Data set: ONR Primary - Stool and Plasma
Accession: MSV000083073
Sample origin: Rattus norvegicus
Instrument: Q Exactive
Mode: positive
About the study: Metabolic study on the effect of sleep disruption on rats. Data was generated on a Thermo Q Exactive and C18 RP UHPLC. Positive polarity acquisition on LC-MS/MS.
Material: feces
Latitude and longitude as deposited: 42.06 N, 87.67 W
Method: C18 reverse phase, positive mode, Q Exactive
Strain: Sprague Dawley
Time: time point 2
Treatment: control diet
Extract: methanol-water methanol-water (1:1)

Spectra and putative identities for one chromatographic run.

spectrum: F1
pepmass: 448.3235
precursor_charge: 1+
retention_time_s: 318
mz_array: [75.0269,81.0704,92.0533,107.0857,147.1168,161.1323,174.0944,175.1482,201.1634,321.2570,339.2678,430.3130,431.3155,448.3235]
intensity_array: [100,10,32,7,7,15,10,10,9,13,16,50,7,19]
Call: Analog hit: Met-HDCA | CSCCC(NC(=O)CCC(C)C1CCC2C3CC(O)C4CC(O)CCC4(C)C3CCC12C)C(=O)O | [M+H-H2O]+ | delta -58.0055 | -C2H2O2. 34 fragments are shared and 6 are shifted. That gives C27H46NO2S+. The formula is firmer than the structure.
Assigned peaks: 448.3235 C27H46NO2S+ precursor | 430.3130 C27H44NOS+ loss of H2O | 339.2678 C24H35O+ | 321.2570 C24H33+ | 201.1634 C15H21+ | 175.1482 C13H19+ | 174.0944 C8H16NOS+ | 161.1323 C12H17+ | 147.1168 C11H15+ | 107.0857 C8H11+ | 92.0533 C3H10NS+ | 81.0704 C6H9+ | 75.0269 C3H7S+

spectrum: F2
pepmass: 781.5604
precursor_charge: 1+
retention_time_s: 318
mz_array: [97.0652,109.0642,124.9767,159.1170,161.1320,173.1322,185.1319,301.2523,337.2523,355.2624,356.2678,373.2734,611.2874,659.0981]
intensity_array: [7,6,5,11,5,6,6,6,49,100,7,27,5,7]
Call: Ion formula C48H77O8+; adduct and structure open. Likely class: Steroids and steroid derivatives.
Ranked candidates for C24H38O4 [2M+H]+: 12alpha-hydroxy-3-oxo-5beta-cholan-24-oate, CC(CCC(=O)O)C1CCC2C3CCC4CC(=O)CCC4(C)C3CC(O)C12C, p=0.30 | 7alpha-hydroxy-3-oxo-5beta-cholan-24-oate, CC(CCC(=O)O)C1CCC2C3C(O)CC4CC(=O)CCC4(C)C3CCC12C, p=0.21 | 6beta-Hydroxy-3-oxo-5beta-cholan-24-oic Acid, CC(CCC(=O)O)C1CCC2C3CC(O)C4CC(=O)CCC4(C)C3CCC12C, p=0.05 | other, p=0.44
Assigned peaks: 373.2734 C24H37O3+ | 355.2624 C24H35O2+ | 337.2523 C24H33O+ | 301.2523 C21H33O+ | 185.1319 C14H17+ | 173.1322 C13H17+ | 161.1320 C12H17+ | 159.1170 C12H15+ | 109.0642 C7H9O+ | 97.0652 C6H9O+

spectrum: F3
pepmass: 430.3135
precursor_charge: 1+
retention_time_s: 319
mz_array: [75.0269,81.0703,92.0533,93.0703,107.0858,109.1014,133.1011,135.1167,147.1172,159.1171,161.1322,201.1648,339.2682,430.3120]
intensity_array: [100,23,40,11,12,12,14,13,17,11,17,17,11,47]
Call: Ion formula probably C27H44NOS+.
Assigned peaks: 430.3120 C27H44NOS+ precursor | 339.2682 C24H35O+ loss of C3H9NS | 201.1648 C15H21+ | 161.1322 C12H17+ | 159.1171 C12H15+ | 147.1172 C11H15+ | 135.1167 C10H15+ | 133.1011 C10H13+ | 109.1014 C8H13+ | 107.0858 C8H11+ | 93.0703 C7H9+ | 92.0533 C3H10NS+ | 81.0703 C6H9+ | 75.0269 C3H7S+

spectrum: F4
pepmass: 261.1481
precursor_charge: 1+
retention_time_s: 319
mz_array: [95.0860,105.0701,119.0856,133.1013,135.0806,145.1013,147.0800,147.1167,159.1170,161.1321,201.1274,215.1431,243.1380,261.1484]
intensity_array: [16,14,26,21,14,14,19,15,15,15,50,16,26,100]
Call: Ion formula C16H21O3+; adduct and structure open.
Assigned peaks: 261.1484 C16H21O3+ precursor | 243.1380 C16H19O2+ loss of H2O | 215.1431 C15H19O+ loss of CH2O2 | 201.1274 C14H17O+ loss of C2H4O2 | 161.1321 C12H17+ | 159.1170 C12H15+ | 147.1167 C11H15+ | 147.0800 C10H11O+ | 145.1013 C11H13+ | 135.0806 C9H11O+ | 133.1013 C10H13+ | 119.0856 C9H11+ | 105.0701 C8H9+ | 95.0860 C7H11+

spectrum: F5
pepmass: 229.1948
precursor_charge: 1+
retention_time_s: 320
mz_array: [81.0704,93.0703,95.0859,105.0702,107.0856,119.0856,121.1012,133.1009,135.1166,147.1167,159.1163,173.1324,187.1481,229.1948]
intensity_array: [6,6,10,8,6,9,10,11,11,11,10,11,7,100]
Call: Ion formula C17H25+; adduct and structure open.
Assigned peaks: 229.1948 C17H25+ precursor | 187.1481 C14H19+ loss of C3H6 | 173.1324 C13H17+ loss of C4H8 | 159.1163 C12H15+ loss of C5H10 | 147.1167 C11H15+ loss of C6H10 | 135.1166 C10H15+ loss of C7H10 | 133.1009 C10H13+ loss of C7H12 | 121.1012 C9H13+ | 119.0856 C9H11+ | 107.0856 C8H11+ | 105.0702 C8H9+ | 95.0859 C7H11+ | 93.0703 C7H9+ | 81.0704 C6H9+

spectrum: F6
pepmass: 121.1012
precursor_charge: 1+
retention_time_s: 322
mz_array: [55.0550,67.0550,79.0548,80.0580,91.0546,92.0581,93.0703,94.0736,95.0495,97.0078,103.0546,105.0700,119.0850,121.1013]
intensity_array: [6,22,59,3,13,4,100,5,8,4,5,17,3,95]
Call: Ion formula C9H13+; adduct and structure open.
Assigned peaks: 121.1013 C9H13+ precursor | 105.0700 C8H9+ loss of CH4 | 93.0703 C7H9+ loss of C2H4 | 91.0546 C7H7+ loss of C2H6 | 79.0548 C6H7+ loss of C3H6 | 67.0550 C5H7+ loss of C4H6 | 55.0550 C4H7+ loss of C5H6

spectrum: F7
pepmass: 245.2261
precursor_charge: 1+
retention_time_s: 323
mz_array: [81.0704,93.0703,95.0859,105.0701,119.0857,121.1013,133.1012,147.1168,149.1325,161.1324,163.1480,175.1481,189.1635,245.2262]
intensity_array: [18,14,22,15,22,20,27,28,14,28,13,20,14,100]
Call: Ion formula C18H29+; adduct and structure open.
Assigned peaks: 245.2262 C18H29+ precursor | 189.1635 C14H21+ loss of C4H8 | 175.1481 C13H19+ loss of C5H10 | 163.1480 C12H19+ loss of C6H10 | 161.1324 C12H17+ loss of C6H12 | 149.1325 C11H17+ loss of C7H12 | 147.1168 C11H15+ loss of C7H14 | 133.1012 C10H13+ | 121.1013 C9H13+ | 119.0857 C9H11+ | 105.0701 C8H9+ | 95.0859 C7H11+ | 93.0703 C7H9+ | 81.0704 C6H9+

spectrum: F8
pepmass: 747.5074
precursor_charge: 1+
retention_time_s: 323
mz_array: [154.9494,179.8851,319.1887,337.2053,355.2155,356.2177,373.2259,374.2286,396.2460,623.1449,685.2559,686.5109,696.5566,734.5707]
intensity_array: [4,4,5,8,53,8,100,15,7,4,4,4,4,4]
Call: No annotation.

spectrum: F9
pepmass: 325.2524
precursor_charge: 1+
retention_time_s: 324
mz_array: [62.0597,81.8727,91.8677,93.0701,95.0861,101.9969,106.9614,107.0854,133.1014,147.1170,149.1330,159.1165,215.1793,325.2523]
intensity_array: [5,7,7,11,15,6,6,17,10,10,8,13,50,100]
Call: Ion formula probably C23H33O+.
Assigned peaks: 325.2523 C23H33O+ precursor | 215.1793 C16H23+ | 159.1165 C12H15+ | 149.1330 C11H17+ | 147.1170 C11H15+ | 133.1014 C10H13+ | 107.0854 C8H11+ | 95.0861 C7H11+ | 93.0701 C7H9+

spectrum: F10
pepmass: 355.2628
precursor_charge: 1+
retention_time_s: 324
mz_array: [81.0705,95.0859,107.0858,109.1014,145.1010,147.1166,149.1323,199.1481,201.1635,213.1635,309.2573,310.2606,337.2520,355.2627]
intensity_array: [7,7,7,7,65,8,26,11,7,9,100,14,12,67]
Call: Ion formula C24H35O2+; adduct and structure open. Likely class: Steroids and steroid derivatives.
Assigned peaks: 355.2627 C24H35O2+ precursor | 337.2520 C24H33O+ loss of H2O | 309.2573 C23H33+ loss of CH2O2 | 213.1635 C16H21+ | 201.1635 C15H21+ | 199.1481 C15H19+ | 149.1323 C11H17+ | 147.1166 C11H15+ | 145.1010 C11H13+ | 109.1014 C8H13+ | 107.0858 C8H11+ | 95.0859 C7H11+ | 81.0705 C6H9+

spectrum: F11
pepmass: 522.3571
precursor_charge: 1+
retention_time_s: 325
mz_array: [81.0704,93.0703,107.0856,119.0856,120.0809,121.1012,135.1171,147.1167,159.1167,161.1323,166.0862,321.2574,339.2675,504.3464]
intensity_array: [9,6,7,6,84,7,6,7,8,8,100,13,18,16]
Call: Phenylalanine conjugated chenodeoxycholic acid, C33H49NO5, [M+H-H2O]+, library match (level 2). SMILES CC(CCC(=O)NC(Cc1ccccc1)C(=O)O)C1CCC2C3C(O)CC4CC(O)CCC4(C)C3CCC12C The spectrum does not separate it from Phe-HDCA (CC(CCC(=O)NC(Cc1ccccc1)C(=O)O)C1CCC2C3CC(O)C4CC(O)CCC4(C)C3CCC12C). (Lipids and lipid-like molecules / Steroids and steroid derivatives).
Assigned peaks: 504.3464 C33H46NO3+ loss of H2O | 339.2675 C24H35O+ | 321.2574 C24H33+ | 166.0862 C9H12NO2+ | 161.1323 C12H17+ | 159.1167 C12H15+ | 147.1167 C11H15+ | 135.1171 C10H15+ | 121.1012 C9H13+ | 120.0809 C8H10N+ | 119.0856 C9H11+ | 107.0856 C8H11+ | 93.0703 C7H9+ | 81.0704 C6H9+

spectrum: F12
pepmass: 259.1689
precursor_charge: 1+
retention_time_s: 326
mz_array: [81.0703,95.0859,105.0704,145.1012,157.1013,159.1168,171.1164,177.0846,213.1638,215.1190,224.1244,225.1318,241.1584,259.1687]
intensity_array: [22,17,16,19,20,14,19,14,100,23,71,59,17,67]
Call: Ion formula C17H23O2+; adduct and structure open.
Assigned peaks: 259.1687 C17H23O2+ precursor | 241.1584 C17H21O+ loss of H2O | 213.1638 C16H21+ loss of CH2O2 | 171.1164 C13H15+ loss of C4H8O2 | 159.1168 C12H15+ | 157.1013 C12H13+ | 145.1012 C11H13+ | 105.0704 C8H9+ | 95.0859 C7H11+ | 81.0703 C6H9+

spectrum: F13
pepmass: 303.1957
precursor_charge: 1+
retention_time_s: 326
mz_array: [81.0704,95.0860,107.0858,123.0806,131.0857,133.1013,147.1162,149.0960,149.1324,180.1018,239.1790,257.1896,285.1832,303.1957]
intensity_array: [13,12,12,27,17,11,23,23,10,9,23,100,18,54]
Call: C19H27O3+; most likely C19H26O3 as [M+H]+. No structure assigned.
Ranked candidates for C19H26O3 [M+H]+: CC12CCCC3(OC1=O)C2CCC12CC(=O)C(CCC13C)C2, p=0.13 | CC12CCCC3(COC1=O)C1CCC4CC1(CCC23)CC4=O, p=0.11 | other, p=0.76
Assigned peaks: 303.1957 C19H27O3+ precursor | 257.1896 C18H25O+ loss of CH2O2 | 239.1790 C18H23+ loss of CH2O2 + H2O | 149.1324 C11H17+ | 149.0960 C10H13O+ | 147.1162 C11H15+ | 133.1013 C10H13+ | 131.0857 C10H11+ | 123.0806 C8H11O+ | 107.0858 C8H11+ | 95.0860 C7H11+ | 81.0704 C6H9+

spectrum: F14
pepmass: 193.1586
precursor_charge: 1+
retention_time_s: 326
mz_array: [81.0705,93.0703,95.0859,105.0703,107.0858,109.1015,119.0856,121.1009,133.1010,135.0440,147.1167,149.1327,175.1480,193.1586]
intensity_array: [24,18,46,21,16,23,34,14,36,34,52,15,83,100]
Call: Ion formula C13H21O+; adduct and structure open.
Assigned peaks: 193.1586 C13H21O+ precursor | 175.1480 C13H19+ loss of H2O | 149.1327 C11H17+ loss of C2H4O | 147.1167 C11H15+ loss of C2H6O | 133.1010 C10H13+ loss of C3H8O | 121.1009 C9H13+ loss of C4H8O | 119.0856 C9H11+ loss of C4H10O | 109.1015 C8H13+ loss of C5H8O | 107.0858 C8H11+ loss of C5H10O | 105.0703 C8H9+ loss of C5H12O | 95.0859 C7H11+ loss of C6H10O | 93.0703 C7H9+ | 81.0705 C6H9+

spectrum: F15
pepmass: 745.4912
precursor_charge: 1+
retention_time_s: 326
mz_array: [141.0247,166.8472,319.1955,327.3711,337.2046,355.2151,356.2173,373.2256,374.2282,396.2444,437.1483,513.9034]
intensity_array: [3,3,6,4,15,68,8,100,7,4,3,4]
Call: No confident match or formula.

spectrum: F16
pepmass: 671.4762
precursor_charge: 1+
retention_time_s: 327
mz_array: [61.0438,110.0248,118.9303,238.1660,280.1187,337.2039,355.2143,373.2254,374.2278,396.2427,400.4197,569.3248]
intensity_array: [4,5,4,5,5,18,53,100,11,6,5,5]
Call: Unassigned.

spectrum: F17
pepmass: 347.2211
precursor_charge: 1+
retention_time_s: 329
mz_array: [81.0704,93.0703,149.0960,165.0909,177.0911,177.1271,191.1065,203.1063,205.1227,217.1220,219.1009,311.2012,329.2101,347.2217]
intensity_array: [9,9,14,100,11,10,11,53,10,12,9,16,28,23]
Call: C21H31O4+; most likely C21H30O4 as [M+H]+. No structure assigned.
Ranked candidates for C21H30O4 [M+H]+: Cc1c(C)c2c(c(C)c1O)C=CC(C)(CCCC(C)CCC(=O)O)O2 (in silico), p=0.13 | other, p=0.87
Assigned peaks: 347.2217 C21H31O4+ precursor | 311.2012 C21H27O2+ loss of 2 H2O | 219.1009 C13H15O3+ | 217.1220 C14H17O2+ | 205.1227 C13H17O2+ | 203.1063 C13H15O2+ | 191.1065 C12H15O2+ | 177.1271 C12H17O+ | 177.0911 C11H13O2+ | 165.0909 C10H13O2+ | 149.0960 C10H13O+ | 93.0703 C7H9+ | 81.0704 C6H9+

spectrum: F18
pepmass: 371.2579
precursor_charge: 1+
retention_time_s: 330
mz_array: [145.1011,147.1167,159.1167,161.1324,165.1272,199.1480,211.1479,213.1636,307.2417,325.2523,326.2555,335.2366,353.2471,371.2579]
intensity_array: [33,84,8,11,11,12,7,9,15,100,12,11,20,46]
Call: Ion formula C24H35O3+; adduct and structure open. Likely class: Steroids and steroid derivatives.
Assigned peaks: 371.2579 C24H35O3+ precursor | 353.2471 C24H33O2+ loss of H2O | 335.2366 C24H31O+ loss of 2 H2O | 325.2523 C23H33O+ loss of CH2O2 | 307.2417 C23H31+ loss of CH2O2 + H2O | 213.1636 C16H21+ | 211.1479 C16H19+ | 199.1480 C15H19+ | 165.1272 C11H17O+ | 161.1324 C12H17+ | 159.1167 C12H15+ | 147.1167 C11H15+ | 145.1011 C11H13+

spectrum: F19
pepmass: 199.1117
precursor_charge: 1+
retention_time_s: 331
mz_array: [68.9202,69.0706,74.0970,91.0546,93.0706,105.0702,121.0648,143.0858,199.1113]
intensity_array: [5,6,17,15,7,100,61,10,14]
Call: Ion formula C14H15O+; adduct and structure open.
Assigned peaks: 199.1113 C14H15O+ precursor | 143.0858 C11H11+ loss of C3H4O | 121.0648 C8H9O+ loss of C6H6 | 105.0702 C8H9+ loss of C6H6O | 93.0706 C7H9+ | 91.0546 C7H7+ | 69.0706 C5H9+

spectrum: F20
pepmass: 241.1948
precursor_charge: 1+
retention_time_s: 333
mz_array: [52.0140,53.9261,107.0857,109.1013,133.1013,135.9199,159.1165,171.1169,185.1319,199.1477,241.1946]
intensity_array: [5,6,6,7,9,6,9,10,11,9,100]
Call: Ion formula C18H25+; adduct and structure open.
Ranked candidates for C18H26O [M+H-H2O]+: CC1=CCC2C(C)(CCC3C(C)=CCCC32C)C1=O, p=0.14 | CC1=CC2=C(CC1)CCC1C(C)(C=O)CCCC21C, p=0.07 | CC(C=CC=C(C)C=CC1=C(C)CCCC1C)=CO, p=0.04 | CC(C=CC1=C(C)CCCC1)=CC=CC(C)=CCO, p=0.04 | other, p=0.71
Assigned peaks: 241.1946 C18H25+ precursor | 199.1477 C15H19+ loss of C3H6 | 185.1319 C14H17+ loss of C4H8 | 171.1169 C13H15+ loss of C5H10 | 159.1165 C12H15+ loss of C6H10 | 133.1013 C10H13+ | 109.1013 C8H13+ | 107.0857 C8H11+

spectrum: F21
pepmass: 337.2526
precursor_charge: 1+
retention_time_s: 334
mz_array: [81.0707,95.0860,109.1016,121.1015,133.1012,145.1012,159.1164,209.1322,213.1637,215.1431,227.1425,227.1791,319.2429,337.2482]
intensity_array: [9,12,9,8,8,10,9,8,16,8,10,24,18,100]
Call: Unknown.

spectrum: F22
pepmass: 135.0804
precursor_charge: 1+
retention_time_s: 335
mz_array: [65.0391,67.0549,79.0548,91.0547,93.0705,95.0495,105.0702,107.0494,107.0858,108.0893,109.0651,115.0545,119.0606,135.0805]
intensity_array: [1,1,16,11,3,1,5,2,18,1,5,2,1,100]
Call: Ion formula C9H11O+; adduct and structure open.
Assigned peaks: 135.0805 C9H11O+ precursor | 109.0651 C7H9O+ loss of C2H2 | 107.0858 C8H11+ loss of CO | 107.0494 C7H7O+ loss of C2H4 | 105.0702 C8H9+ loss of CH2O | 95.0495 C6H7O+ loss of C3H4 | 93.0705 C7H9+ loss of C2H2O | 91.0547 C7H7+ loss of C2H4O | 79.0548 C6H7+ loss of C3H4O | 67.0549 C5H7+ loss of C4H4O | 65.0391 C5H5+ loss of C4H6O

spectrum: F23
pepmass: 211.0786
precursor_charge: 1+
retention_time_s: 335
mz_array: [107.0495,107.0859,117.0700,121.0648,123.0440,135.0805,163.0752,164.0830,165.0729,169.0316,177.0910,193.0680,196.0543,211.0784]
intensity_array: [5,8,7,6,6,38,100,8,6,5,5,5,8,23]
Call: Ion formula C11H15O2S+; adduct and structure open.
Assigned peaks: 211.0784 C11H15O2S+ precursor | 193.0680 C11H13OS+ loss of H2O | 177.0910 C11H13O2+ loss of H2S | 169.0316 C8H9O2S+ loss of C3H6 | 165.0729 C10H13S+ loss of CH2O2 | 163.0752 C10H11O2+ loss of CH4S | 135.0805 C9H11O+ loss of C2H4OS | 123.0440 C7H7O2+ loss of C4H8S | 121.0648 C8H9O+ loss of C3H6OS | 117.0700 C9H9+ loss of C2H6O2S | 107.0859 C8H11+ | 107.0495 C7H7O+

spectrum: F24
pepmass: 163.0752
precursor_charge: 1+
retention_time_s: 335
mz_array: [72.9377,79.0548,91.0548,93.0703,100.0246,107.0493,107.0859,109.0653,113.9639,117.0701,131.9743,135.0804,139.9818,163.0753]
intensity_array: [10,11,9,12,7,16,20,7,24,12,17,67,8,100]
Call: Ion formula C10H11O2+; adduct and structure open.
Assigned peaks: 163.0753 C10H11O2+ precursor | 135.0804 C9H11O+ loss of CO | 117.0701 C9H9+ loss of CH2O2 | 109.0653 C7H9O+ loss of C3H2O | 107.0859 C8H11+ loss of C2O2 | 107.0493 C7H7O+ loss of C3H4O | 93.0703 C7H9+ loss of C3H2O2 | 91.0548 C7H7+ loss of C3H4O2 | 79.0548 C6H7+ loss of C4H4O2

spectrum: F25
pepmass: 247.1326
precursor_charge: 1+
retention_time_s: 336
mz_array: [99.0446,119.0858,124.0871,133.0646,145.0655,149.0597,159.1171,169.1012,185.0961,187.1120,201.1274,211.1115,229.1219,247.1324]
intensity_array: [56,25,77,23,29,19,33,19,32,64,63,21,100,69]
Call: Ion formula C15H19O3+; adduct and structure open.
Assigned peaks: 247.1324 C15H19O3+ precursor | 229.1219 C15H17O2+ loss of H2O | 211.1115 C15H15O+ loss of 2 H2O | 201.1274 C14H17O+ loss of CH2O2 | 187.1120 C13H15O+ loss of C2H4O2 | 185.0961 C13H13O+ loss of C2H6O2 | 169.1012 C13H13+ loss of C2H6O3 | 159.1171 C12H15+ loss of C3H4O3 | 149.0597 C9H9O2+ loss of C6H10O | 145.0655 C10H9O+ | 133.0646 C9H9O+ | 119.0858 C9H11+ | 99.0446 C5H7O2+

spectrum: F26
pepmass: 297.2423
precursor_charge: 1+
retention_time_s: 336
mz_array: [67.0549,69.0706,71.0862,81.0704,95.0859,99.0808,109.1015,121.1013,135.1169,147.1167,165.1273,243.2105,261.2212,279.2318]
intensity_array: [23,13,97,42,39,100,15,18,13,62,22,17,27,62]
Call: Ion formula C18H33O3+; adduct and structure open.
Assigned peaks: 279.2318 C18H31O2+ loss of H2O | 261.2212 C18H29O+ loss of 2 H2O | 243.2105 C18H27+ loss of 3 H2O | 165.1273 C11H17O+ | 147.1167 C11H15+ | 135.1169 C10H15+ | 121.1013 C9H13+ | 109.1015 C8H13+ | 99.0808 C6H11O+ | 95.0859 C7H11+ | 81.0704 C6H9+ | 71.0862 C5H11+ | 69.0706 C5H9+ | 67.0549 C5H7+

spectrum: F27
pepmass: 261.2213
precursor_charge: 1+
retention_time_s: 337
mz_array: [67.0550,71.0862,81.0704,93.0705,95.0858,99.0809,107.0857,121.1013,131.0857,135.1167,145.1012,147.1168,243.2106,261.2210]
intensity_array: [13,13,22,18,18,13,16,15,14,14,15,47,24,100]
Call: Ion formula C18H29O+; adduct and structure open. Likely class: Fatty Acyls.
Assigned peaks: 261.2210 C18H29O+ precursor | 243.2106 C18H27+ loss of H2O | 147.1168 C11H15+ | 145.1012 C11H13+ | 135.1167 C10H15+ | 131.0857 C10H11+ | 121.1013 C9H13+ | 107.0857 C8H11+ | 99.0809 C6H11O+ | 95.0858 C7H11+ | 93.0705 C7H9+ | 81.0704 C6H9+ | 71.0862 C5H11+ | 67.0550 C5H7+

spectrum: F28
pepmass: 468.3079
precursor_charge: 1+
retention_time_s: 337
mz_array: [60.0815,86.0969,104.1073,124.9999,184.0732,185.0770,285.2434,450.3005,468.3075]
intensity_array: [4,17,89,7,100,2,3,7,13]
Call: Level 3: LPC 14:0 | C22H46NO7P | [M+H]+.
Assigned peaks: 468.3075 C22H47NO7P+ precursor | 184.0732 C5H15NO4P+ | 124.9999 C2H6O4P+ | 104.1073 C5H14NO+ | 86.0969 C5H12N+ | 60.0815 C3H10N+

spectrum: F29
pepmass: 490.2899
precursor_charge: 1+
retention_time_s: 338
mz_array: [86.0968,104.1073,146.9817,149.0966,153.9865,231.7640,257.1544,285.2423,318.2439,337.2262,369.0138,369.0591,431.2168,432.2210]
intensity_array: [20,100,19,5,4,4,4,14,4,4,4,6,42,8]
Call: Lipid LPC 14:0 (C22H46NO7P, [M+Na]+), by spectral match. (lysophosphatidylcholine).
Assigned peaks: 431.2168 C19H37NaO7P+ loss of C3H9N | 285.2423 C17H33O3+ | 146.9817 C2H5NaO4P+ | 104.1073 C5H14NO+ | 86.0968 C5H12N+

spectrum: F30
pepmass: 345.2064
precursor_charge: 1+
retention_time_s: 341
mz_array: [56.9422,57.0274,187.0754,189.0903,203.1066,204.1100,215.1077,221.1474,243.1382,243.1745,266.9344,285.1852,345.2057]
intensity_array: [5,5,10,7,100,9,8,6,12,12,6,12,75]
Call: C21H29O4+; most likely C21H28O4 as [M+H]+. No structure assigned. Likely class: Prenol lipids.
Ranked candidates for C21H28O4 [M+H]+: COC(=O)C1(C)CCCC2(C)c3cc(O)c(C(C)C)cc3C(=O)CC12, p=0.13 | COC(=O)C1(C)CCCC2(C)c3cc(OC)c(C(C)=O)cc3CCC12, p=0.10 | COC(=O)C1(C)CCCC2(C)c3ccc(C(C)C)cc3OC(=O)CC12, p=0.05 | other, p=0.72
Assigned peaks: 345.2057 C21H29O4+ precursor | 285.1852 C19H25O2+ loss of C2H4O2 | 243.1745 C17H23O+ | 243.1382 C16H19O2+ | 215.1077 C14H15O2+ | 203.1066 C13H15O2+ | 189.0903 C12H13O2+ | 187.0754 C12H11O2+

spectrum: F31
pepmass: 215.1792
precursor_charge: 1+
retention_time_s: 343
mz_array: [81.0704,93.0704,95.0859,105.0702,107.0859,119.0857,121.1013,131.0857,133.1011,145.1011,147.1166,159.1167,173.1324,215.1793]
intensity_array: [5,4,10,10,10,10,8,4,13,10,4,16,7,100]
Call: Ion formula C16H23+; adduct and structure open.
Assigned peaks: 215.1793 C16H23+ precursor | 173.1324 C13H17+ loss of C3H6 | 159.1167 C12H15+ loss of C4H8 | 147.1166 C11H15+ loss of C5H8 | 145.1011 C11H13+ loss of C5H10 | 133.1011 C10H13+ loss of C6H10 | 131.0857 C10H11+ loss of C6H12 | 121.1013 C9H13+ loss of C7H10 | 119.0857 C9H11+ loss of C7H12 | 107.0859 C8H11+ | 105.0702 C8H9+ | 95.0859 C7H11+ | 93.0704 C7H9+ | 81.0704 C6H9+

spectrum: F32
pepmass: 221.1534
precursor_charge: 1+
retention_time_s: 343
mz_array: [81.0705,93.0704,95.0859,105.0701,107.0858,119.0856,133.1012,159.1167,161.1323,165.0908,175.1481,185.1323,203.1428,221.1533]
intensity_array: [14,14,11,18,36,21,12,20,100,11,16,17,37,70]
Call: C14H21O2+; most likely C14H20O2 as [M+H]+. No structure assigned.
Assigned peaks: 221.1533 C14H21O2+ precursor | 203.1428 C14H19O+ loss of H2O | 185.1323 C14H17+ loss of 2 H2O | 175.1481 C13H19+ loss of CH2O2 | 165.0908 C10H13O2+ loss of C4H8 | 161.1323 C12H17+ loss of C2H4O2 | 159.1167 C12H15+ loss of C2H6O2 | 133.1012 C10H13+ loss of C4H8O2 | 119.0856 C9H11+ | 107.0858 C8H11+ | 105.0701 C8H9+ | 95.0859 C7H11+ | 93.0704 C7H9+ | 81.0705 C6H9+

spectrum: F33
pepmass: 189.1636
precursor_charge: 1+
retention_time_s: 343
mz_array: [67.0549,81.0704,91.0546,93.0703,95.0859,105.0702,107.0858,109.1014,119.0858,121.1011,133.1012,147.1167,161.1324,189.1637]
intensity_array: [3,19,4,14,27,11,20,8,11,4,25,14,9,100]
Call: Ion formula C14H21+; adduct and structure open.
Assigned peaks: 189.1637 C14H21+ precursor | 161.1324 C12H17+ loss of C2H4 | 147.1167 C11H15+ loss of C3H6 | 133.1012 C10H13+ loss of C4H8 | 121.1011 C9H13+ loss of C5H8 | 119.0858 C9H11+ loss of C5H10 | 109.1014 C8H13+ loss of C6H8 | 107.0858 C8H11+ loss of C6H10 | 105.0702 C8H9+ loss of C6H12 | 95.0859 C7H11+ loss of C7H10 | 93.0703 C7H9+ loss of C7H12 | 91.0546 C7H7+ loss of C7H14 | 81.0704 C6H9+ | 67.0549 C5H7+
